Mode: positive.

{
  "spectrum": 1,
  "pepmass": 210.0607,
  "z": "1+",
  "peaks": {"101.0258": 0.06, "110.0967": 0.07, "119.0188": 0.10, "121.0112": 0.09, "128.0292": 0.08, "129.0199": 0.68, "129.1402": 0.10, "130.0212": 0.08, "131.0714": 0.09, "132.0437": 0.08, "137.0711": 0.09, "139.0021": 0.23, "140.0071": 0.10, "147.0298": [0.30, "C5H7O5+ (CH5NO2 lost)"], "149.0862": 0.08, "153.0649": 0.07, "157.0096": 0.19, "163.0559": 0.08, "165.0372": 0.19, "175.0231": [1.00, "C6H7O6+ (H2O + NH3 lost)"], "175.0985": 0.07, "182.0764": 0.07, "189.0237": 0.11, "190.0182": 0.06, "193.0351": [0.62, "C6H9O7+ (NH3 lost)"], "194.0203": 0.07, "194.0714": 0.07, "210.0616": [0.58, "C6H12NO7+ precursor"]}
}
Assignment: Ion formula C6H12NO7+; adduct and structure open. Confidence 0.98. RT 0.3 min.

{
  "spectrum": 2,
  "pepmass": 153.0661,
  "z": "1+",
  "peaks": {"76.0758": 0.01, "95.0577": 0.01, "96.0452": [0.01, "C5H6NO+ (C2H3NO lost)"], "111.0096": 0.01, "111.0291": 0.01, "112.0061": 0.01, "112.0483": 0.02, "122.0251": [0.02, "C6H4NO2+ (CH5N lost)"], "126.0234": 0.01, "128.0098": 0.01, "129.0195": 0.01, "130.0190": 0.01, "135.0536": 0.01, "135.0704": 0.01, "135.9048": 0.01, "136.0397": [0.13, "C7H6NO2+ (NH3 lost)"], "147.0344": 0.01, "148.0259": 0.01, "153.0666": [1.00, "C7H9N2O2+ precursor"]}
}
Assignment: Likely formula C7H8N2O2 ([M+H]+, ion C7H9N2O2+). Confidence 0.95. RT 0.3 min.
Chance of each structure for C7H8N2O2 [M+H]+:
- N1-Methyl-4-pyridone-3-carboxamide, Cn1ccc(=O)c(C(N)=O)c1 0.44
- 3-(2H-oxazin-6-yl)prop-2-enamide, NC(=O)C=CC1=CC=CNO1 0.10
- 5-acetyl-1H-pyrrole-2-carboxamide, CC(=O)c1ccc(C(N)=O)[nH]1 0.06
- none of these 0.40

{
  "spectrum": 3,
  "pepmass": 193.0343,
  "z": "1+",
  "peaks": {"85.1004": 0.06, "89.0578": 0.10, "111.0054": 0.13, "112.0626": 0.05, "129.0191": [1.00, "C5H5O4+ (CH2O2 + H2O lost)"], "130.0215": 0.06, "132.1052": 0.08, "133.0637": 0.05, "139.0036": 0.88, "147.0296": [0.39, "C5H7O5+ (CH2O2 lost)"], "152.0585": 0.07, "153.0160": 0.06, "157.0119": 0.94, "159.0275": 0.05, "166.9895": 0.06, "169.9626": 0.05, "175.0223": 0.33, "186.0092": 0.07}
}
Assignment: Level 2: Citric acid | C6H8O7 | [M+H]+ | O=C(O)CC(O)(CC(=O)O)C(=O)O. Belongs to Carboxylic acids and derivatives. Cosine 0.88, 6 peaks. Possibly an in-source product of scan 1. RT 0.4 min.

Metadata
Sample origin: Mus musculus
MS platform: Bruker impact HD (Q-TOF)
This injection: time: embryonic day 17.5; material: urine
Study: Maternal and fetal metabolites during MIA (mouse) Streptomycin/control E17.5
